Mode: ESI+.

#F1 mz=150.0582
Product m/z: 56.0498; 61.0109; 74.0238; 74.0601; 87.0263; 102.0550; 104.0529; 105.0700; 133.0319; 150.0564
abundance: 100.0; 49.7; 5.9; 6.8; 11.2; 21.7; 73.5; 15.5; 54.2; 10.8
label: C3H6N+ loss of C2H6O2S; C2H5S+ loss of C3H7NO2; C2H4NO2+ loss of C3H8S; C3H8NO+ loss of C2H4OS; C4H7S+ loss of CH5NO2; C4H8NO2+ loss of CH4S; C4H10NS+ loss of CH2O2; -; C5H9O2S+ loss of NH3; -
Interpretation: C5H11NO2S, seen as [M+H]+. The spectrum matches Methionine, CSCCC(N)C(=O)O (MSI level 2). Class: Organic acids and derivatives > Carboxylic acids and derivatives. RT 157 s.

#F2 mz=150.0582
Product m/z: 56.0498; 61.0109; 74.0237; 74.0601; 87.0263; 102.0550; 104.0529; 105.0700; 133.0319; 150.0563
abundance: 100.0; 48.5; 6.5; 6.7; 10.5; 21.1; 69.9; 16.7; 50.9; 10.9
label: C3H6N+ loss of C2H6O2S; C2H5S+ loss of C3H7NO2; C2H4NO2+ loss of C3H8S; C3H8NO+ loss of C2H4OS; C4H7S+ loss of CH5NO2; C4H8NO2+ loss of CH4S; C4H10NS+ loss of CH2O2; -; C5H9O2S+ loss of NH3; -
Interpretation: Neutral formula C5H11NO2S ([M+H]+); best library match Methionine, SMILES CSCCC(N)C(=O)O. RT 146 s.

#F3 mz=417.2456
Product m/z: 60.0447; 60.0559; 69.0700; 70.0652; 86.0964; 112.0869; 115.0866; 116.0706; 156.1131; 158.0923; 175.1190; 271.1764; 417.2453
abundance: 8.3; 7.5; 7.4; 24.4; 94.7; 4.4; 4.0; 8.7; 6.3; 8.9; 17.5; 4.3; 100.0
label: C2H6NO+; -; C5H9+; C4H8N+; C5H12N+; C5H10N3+; C5H11N2O+; C5H10NO2+; C7H14N3O+; C6H12N3O2+; C6H15N4O2+; C12H23N4O3+; C17H33N6O6+ precursor
Interpretation: C17H33N6O6+; most likely C17H32N6O6 as [M+H]+. No structure assigned. Class: Polypeptides. RT 116 s.

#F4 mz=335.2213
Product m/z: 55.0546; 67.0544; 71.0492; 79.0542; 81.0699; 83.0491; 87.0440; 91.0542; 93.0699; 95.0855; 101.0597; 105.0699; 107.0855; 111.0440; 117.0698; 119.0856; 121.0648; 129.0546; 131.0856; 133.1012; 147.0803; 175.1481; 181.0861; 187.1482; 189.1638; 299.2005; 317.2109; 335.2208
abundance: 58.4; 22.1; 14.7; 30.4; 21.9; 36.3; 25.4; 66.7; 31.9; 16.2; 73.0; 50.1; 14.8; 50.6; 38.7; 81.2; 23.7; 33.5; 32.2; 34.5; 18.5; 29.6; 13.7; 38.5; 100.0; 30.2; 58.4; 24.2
label: C4H7+; C5H7+; C4H7O+; C6H7+; C6H9+; C5H7O+; C4H7O2+; C7H7+; C7H9+; C7H11+; C5H9O2+; C8H9+; C8H11+; C6H7O2+; C9H9+; C9H11+; C8H9O+; C6H9O3+; C10H11+; C10H13+; C10H11O+; C13H19+; C10H13O3+; C14H19+; C14H21+; C20H27O2+ loss of 2 H2O; C20H29O3+ loss of H2O; C20H31O4+ precursor
Interpretation: The ion is C20H31O4+. RT 151 s.
Chance of each structure for C20H32O5 [M+H-H2O]+: PGI2, CCCCCC(O)C=CC1C(O)CC2OC(=CCCCC(=O)O)CC21, p=28%; CCCCCC(O)C=CC1C(O)CC2OC(=CCCC(=O)O)CCC21, p=6%; not listed, p=66%

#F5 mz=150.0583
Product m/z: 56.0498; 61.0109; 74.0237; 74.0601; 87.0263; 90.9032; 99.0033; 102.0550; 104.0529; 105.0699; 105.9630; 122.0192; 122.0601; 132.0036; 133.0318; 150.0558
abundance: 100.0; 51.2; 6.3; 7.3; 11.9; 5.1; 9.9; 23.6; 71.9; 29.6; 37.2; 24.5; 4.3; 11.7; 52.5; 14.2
label: C3H6N+ loss of C2H6O2S; C2H5S+ loss of C3H7NO2; C2H4NO2+ loss of C3H8S; C3H8NO+ loss of C2H4OS; C4H7S+ loss of CH5NO2; -; -; C4H8NO2+ loss of CH4S; C4H10NS+ loss of CH2O2; -; -; -; -; -; C5H9O2S+ loss of NH3; -
Interpretation: C5H11NO2S, [M+H]+: Methionine or an isomer (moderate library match). NC(CCSC)C(=O)O. RT 120 s.

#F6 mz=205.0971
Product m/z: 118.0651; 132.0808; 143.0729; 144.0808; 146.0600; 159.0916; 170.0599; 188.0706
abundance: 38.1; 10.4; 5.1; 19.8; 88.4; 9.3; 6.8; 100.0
label: C8H8N+ (piece *c1c[nH]c2ccccc12); C9H10N+ (piece *Cc1c[nH]c2ccccc12); -; C10H10N+ loss of CH3NO2; C9H8NO+ loss of C2H5NO; C10H11N2+ tryptophan immonium; C11H8NO+ loss of H2O + NH3; C11H10NO2+ loss of NH3
Interpretation: Putatively Tryptophan (C11H12N2O2, [M+H]+): c1cccc2c(CC(N)C(=O)O)c[nH]c12. Compound class: Organoheterocyclic compounds > Indoles and derivatives. RT 117 s.

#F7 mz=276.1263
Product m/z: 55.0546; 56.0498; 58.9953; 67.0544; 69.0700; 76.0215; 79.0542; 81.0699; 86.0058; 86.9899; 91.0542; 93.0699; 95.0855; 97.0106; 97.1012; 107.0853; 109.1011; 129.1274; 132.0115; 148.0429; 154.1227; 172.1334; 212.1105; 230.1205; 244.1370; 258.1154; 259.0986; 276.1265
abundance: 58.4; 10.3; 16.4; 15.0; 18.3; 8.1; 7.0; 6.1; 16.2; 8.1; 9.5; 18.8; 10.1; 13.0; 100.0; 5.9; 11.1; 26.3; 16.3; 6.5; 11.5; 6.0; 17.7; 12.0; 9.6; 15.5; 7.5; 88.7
label: C4H7+; C3H6N+; C2H3S+; C5H7+; C5H9+; C2H6NS+; C6H7+; C6H9+; C3H4NS+; C3H3OS+; C7H7+; C7H9+; C7H11+; C5H5S+; C7H13+; C8H11+; C8H13+; C8H17O+; C4H6NO2S+; C5H10NO2S+; C9H16NO+; C9H18NO2+; C11H18NOS+ loss of CH2O2 + H2O; C11H20NO2S+ loss of CH2O2; -; C12H20NO3S+ loss of H2O; -; C12H22NO4S+ precursor
Interpretation: The ion is C12H22NO4S+. Class: Carboxylic acids and derivatives. RT 154 s.

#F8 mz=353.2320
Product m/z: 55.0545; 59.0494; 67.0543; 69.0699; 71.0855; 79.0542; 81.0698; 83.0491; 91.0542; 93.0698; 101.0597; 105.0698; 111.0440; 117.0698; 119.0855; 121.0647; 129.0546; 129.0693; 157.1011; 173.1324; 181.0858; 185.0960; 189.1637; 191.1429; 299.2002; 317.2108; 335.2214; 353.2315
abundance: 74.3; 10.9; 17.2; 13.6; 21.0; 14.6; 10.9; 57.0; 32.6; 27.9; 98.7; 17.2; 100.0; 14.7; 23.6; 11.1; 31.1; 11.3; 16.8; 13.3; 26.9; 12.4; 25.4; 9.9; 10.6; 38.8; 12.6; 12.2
label: C4H7+; C3H7O+; C5H7+; C5H9+; C5H11+; C6H7+; C6H9+; C5H7O+; C7H7+; C7H9+; C5H9O2+; C8H9+; C6H7O2+; C9H9+; C9H11+; C8H9O+; C6H9O3+; C10H9+; C12H13+; C13H17+; C10H13O3+; C13H13O+; C14H21+; C13H19O+; C20H27O2+ loss of 3 H2O; C20H29O3+ loss of 2 H2O; C20H31O4+ loss of H2O; C20H33O5+ precursor
Interpretation: The ion is C20H33O5+. RT 150 s.

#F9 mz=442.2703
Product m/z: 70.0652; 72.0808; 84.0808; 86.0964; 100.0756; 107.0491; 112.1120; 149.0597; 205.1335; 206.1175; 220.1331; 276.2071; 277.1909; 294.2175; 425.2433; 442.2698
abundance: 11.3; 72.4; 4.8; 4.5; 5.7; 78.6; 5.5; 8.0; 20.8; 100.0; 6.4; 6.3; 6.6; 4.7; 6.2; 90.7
label: C4H8N+; C4H10N+; C5H10N+; C5H12N+; C5H10NO+; C7H7O+; C7H14N+; C9H9O2+; C12H17N2O+; C12H16NO2+; C13H18NO2+; C16H26N3O+; C16H25N2O2+; C16H28N3O2+; C25H33N2O4+ loss of NH3; C25H36N3O4+ precursor
Interpretation: C25H36N3O4+; most likely C25H35N3O4 as [M+H]+. No structure assigned. Class: Phenols. RT 136 s.
Chance of each structure for C25H35N3O4 [M+H]+: NCCCCN(CCCNC(=O)CCc1ccc(O)cc1)C(=O)CCc1ccc(O)cc1 (in silico), p=17%; O=C(CCc1ccc(O)cc1)NCCCCNCCCNC(=O)CCc1ccc(O)cc1 (in silico), p=3%; not listed, p=80%

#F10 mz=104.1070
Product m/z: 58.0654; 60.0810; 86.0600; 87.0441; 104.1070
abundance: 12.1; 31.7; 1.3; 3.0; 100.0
label: C3H8N+ dimethyliminium; C3H10N+ protonated trimethylamine; -; -; C5H14NO+ precursor
Interpretation: C5H14NO, seen as [M]+; assigned to Choline, C[N+](C)(C)CCO. Class: Organonitrogen compounds. RT 122 s.
Chance of each structure for C5H14NO [M]+: Choline, C[N+](C)(C)CCO, p=92%; not listed, p=8%

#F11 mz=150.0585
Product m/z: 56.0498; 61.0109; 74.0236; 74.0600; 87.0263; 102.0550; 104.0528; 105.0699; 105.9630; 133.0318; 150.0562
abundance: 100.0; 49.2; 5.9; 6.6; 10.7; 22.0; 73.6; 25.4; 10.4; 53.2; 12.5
label: C3H6N+ loss of C2H6O2S; C2H5S+ loss of C3H7NO2; C2H4NO2+ loss of C3H8S; C3H8NO+ loss of C2H4OS; C4H7S+ loss of CH5NO2; C4H8NO2+ loss of CH4S; C4H10NS+ loss of CH2O2; -; -; C5H9O2S+ loss of NH3; -
Interpretation: [M+H]+ of Methionine (C5H11NO2S); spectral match. CSCCC(N)C(=O)O. Belongs to Organic acids and derivatives > Carboxylic acids and derivatives. RT 132 s.

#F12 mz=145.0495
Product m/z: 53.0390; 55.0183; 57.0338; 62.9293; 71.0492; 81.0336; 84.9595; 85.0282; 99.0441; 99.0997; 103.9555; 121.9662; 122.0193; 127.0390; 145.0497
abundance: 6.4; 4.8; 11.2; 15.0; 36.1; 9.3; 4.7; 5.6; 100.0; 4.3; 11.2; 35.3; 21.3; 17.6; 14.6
label: C4H5+ loss of C2H4O4; C3H3O+ loss of C3H6O3; C3H5O+ loss of C3H4O3; -; C4H7O+ loss of C2H2O3; C5H5O+ loss of CH2O2 + H2O; -; C4H5O2+ loss of C2H4O2; C5H7O2+ loss of CH2O2; -; -; -; -; C6H7O3+ loss of H2O; C6H9O4+ precursor
Interpretation: The ion is C6H9O4+. RT 121 s.

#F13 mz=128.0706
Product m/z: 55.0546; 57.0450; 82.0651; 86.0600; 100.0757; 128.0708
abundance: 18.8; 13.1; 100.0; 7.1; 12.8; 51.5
label: C4H7+ loss of C2H3NO2; -; C5H8N+ loss of CH2O2; C4H8NO+ loss of C2H2O; C5H10NO+ loss of CO; C6H10NO2+ precursor
Interpretation: The ion is C6H10NO2+. Class: Carboxylic acids and derivatives. RT 115 s.

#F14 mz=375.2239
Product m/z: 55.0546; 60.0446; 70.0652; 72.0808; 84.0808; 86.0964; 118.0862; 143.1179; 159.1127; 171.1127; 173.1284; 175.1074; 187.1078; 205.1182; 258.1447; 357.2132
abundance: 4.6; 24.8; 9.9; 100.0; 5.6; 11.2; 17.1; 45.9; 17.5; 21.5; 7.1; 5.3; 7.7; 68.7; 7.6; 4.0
label: C4H7+; C2H6NO+; C4H8N+; C4H10N+; C5H10N+; C5H12N+; C5H12NO2+; C7H15N2O+; C7H15N2O2+; C8H15N2O2+; C8H17N2O2+; C7H15N2O3+; C8H15N2O3+; C8H17N2O4+; C11H20N3O4+; C16H29N4O5+ loss of H2O
Interpretation: C16H31N4O6+; most likely C16H30N4O6 as [M+H]+. No structure assigned. Class: Polypeptides. RT 130 s.

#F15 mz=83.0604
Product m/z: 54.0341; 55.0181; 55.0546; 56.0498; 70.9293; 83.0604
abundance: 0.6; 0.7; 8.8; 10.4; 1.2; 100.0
label: C3H4N+ loss of CH3N; -; -; C3H6N+ loss of HCN; -; C4H7N2+ precursor
Interpretation: C4H7N2+; most likely C4H6N2 as [M+H]+. No structure assigned. RT 134 s.
Chance of each structure for C4H6N2 [M+H]+: Fomepizole, Cc1cn[nH]c1, p=23%; 4-methylimidazole, Cc1cnc[nH]1, p=4%; not listed, p=73%

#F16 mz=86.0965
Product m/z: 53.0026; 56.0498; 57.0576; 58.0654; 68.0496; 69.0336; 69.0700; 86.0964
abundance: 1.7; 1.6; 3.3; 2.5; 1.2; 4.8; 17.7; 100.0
label: -; C3H6N+ loss of C2H6; -; C3H8N+ loss of C2H4; -; -; C5H9+ loss of NH3; C5H12N+ precursor
Interpretation: The ion is C5H12N+. May be an in-source fragment. RT 141 s.

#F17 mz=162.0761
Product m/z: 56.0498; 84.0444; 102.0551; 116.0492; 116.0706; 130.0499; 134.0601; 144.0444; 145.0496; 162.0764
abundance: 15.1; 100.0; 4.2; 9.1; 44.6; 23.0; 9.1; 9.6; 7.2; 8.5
label: C3H6N+; C4H6NO+ loss of C2H6O3; C4H8NO2+ (piece *CCC(N)C(=O)O); -; C5H10NO2+ loss of CH2O2; C5H8NO3+ loss of CH4O; -; -; C6H9O4+ loss of NH3; C6H12NO4+ precursor
Interpretation: C6H11NO4, seen as [M+H]+. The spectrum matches Glutamic acid gamma methyl ester, COC(=O)CCC(N)C(=O)O (MSI level 2). RT 150 s.

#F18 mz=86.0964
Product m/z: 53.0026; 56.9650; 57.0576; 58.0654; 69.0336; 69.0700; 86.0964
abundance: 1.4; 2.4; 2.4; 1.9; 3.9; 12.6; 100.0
label: -; -; -; C3H8N+ loss of C2H4; -; C5H9+ loss of NH3; C5H12N+ precursor
Interpretation: The ion is C5H12N+. May be an in-source fragment. RT 119 s.

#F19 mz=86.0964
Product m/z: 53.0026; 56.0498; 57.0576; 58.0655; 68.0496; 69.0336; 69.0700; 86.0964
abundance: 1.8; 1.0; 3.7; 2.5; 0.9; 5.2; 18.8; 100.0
label: -; C3H6N+ loss of C2H6; -; C3H8N+ loss of C2H4; -; -; C5H9+ loss of NH3; C5H12N+ precursor
Interpretation: The ion is C5H12N+. RT 151 s.

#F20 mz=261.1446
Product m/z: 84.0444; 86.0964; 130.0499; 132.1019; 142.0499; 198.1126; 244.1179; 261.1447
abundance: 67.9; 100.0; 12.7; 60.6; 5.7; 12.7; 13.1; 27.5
label: C4H6NO+; C5H12N+; C5H8NO3+; C6H14NO2+; C6H8NO3+; C10H16NO3+ loss of CH5NO2; C11H18NO5+ loss of NH3; C11H21N2O5+ precursor
Interpretation: C11H20N2O5, seen as [M+H]+. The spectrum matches gamma-Glutamylleucine, CC(C)CC(NC(=O)CCC(N)C(=O)O)C(=O)O (MSI level 2). Stereochemistry is not determined. Class: Organic acids and derivatives > Carboxylic acids and derivatives. RT 123 s.

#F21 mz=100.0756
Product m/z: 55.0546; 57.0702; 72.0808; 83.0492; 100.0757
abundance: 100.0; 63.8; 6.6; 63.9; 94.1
label: C4H7+ loss of CH3NO; C4H9+ loss of HNCO; C4H10N+ loss of CO; C5H7O+ loss of NH3; C5H10NO+ precursor
Interpretation: The ion is C5H10NO+. RT 151 s.

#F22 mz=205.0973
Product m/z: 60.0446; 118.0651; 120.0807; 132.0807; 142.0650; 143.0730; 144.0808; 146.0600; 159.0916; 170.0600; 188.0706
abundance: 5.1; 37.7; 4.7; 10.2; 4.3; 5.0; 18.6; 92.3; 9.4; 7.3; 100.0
label: -; C8H8N+ (piece *c1c[nH]c2ccccc12); -; C9H10N+ (piece *Cc1c[nH]c2ccccc12); C10H8N+ loss of CH5NO2; -; C10H10N+ loss of CH3NO2; C9H8NO+ loss of C2H5NO; C10H11N2+ tryptophan immonium; C11H8NO+ loss of H2O + NH3; C11H10NO2+ loss of NH3
Interpretation: Neutral formula C11H12N2O2 ([M+H]+); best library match Tryptophan, SMILES c1cccc2c(CC(N)C(=O)O)c[nH]c12. Belongs to Organoheterocyclic compounds / Indoles and derivatives. RT 127 s.

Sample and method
Organism: Mus musculus
Acquired on: Q Exactive
Setting: ileum
Health: Chagas disease
Material: small intestine tissue
Time: 12 days post infection
Method: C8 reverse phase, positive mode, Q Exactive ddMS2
Distance from anus: 10 cm
Treatment: Trypanosoma cruzi infection
Data set: Mice GIMap Small-Intestine Positive
Accession: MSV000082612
